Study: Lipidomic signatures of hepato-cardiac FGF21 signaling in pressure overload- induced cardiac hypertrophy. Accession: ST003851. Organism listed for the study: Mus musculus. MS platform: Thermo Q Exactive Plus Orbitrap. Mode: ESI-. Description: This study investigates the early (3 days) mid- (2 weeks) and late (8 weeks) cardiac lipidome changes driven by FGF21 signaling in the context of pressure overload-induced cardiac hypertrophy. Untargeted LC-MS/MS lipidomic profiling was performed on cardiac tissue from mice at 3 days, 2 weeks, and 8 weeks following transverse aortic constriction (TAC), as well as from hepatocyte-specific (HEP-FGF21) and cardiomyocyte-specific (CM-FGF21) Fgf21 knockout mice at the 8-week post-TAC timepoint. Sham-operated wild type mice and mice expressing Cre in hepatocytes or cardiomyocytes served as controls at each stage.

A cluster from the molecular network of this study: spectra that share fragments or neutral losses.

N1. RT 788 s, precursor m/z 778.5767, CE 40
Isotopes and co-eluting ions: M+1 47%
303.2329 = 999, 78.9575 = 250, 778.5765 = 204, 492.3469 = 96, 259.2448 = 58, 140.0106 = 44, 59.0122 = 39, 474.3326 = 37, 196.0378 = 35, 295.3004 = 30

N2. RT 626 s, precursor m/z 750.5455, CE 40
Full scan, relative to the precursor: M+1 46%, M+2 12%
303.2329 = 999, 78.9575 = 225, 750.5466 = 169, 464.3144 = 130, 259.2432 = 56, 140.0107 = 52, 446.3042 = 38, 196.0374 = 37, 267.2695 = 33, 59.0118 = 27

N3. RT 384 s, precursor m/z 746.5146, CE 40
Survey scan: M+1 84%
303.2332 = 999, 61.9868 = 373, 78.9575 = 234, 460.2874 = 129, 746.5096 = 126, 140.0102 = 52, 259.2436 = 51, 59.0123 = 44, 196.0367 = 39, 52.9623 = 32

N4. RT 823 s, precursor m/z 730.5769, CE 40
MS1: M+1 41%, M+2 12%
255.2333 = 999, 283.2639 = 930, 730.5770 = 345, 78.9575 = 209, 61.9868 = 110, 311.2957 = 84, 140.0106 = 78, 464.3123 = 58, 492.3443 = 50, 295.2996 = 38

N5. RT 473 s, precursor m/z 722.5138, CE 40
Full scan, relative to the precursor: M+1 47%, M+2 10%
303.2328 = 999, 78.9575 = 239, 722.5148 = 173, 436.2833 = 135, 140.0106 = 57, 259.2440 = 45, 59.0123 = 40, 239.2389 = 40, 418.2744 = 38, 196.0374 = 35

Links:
N1 vs N2: delta m/z 28.0312, +C2H4
N1 vs N5: delta m/z 56.0629, +C4H8
N1 vs N3: delta m/z 32.0621, +C2H8
N1 vs N4: delta m/z 47.9998, +C4

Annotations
N1: C45H81NO7P-; most likely C45H82NO7P as [M-H]-. No structure assigned. Class: Glycerophospholipids.
N2: C43H77NO7P-; most likely C43H78NO7P as [M-H]-. No structure assigned. Confidence 1.00.
N5: C41H73NO7P-; most likely C41H74NO7P as [M-H]-. No structure assigned.
N3: Ion formula C43H73NO7P-; adduct and structure open.
N4: Ion formula C41H81NO7P-; adduct and structure open. Class: Glycerophospholipids.
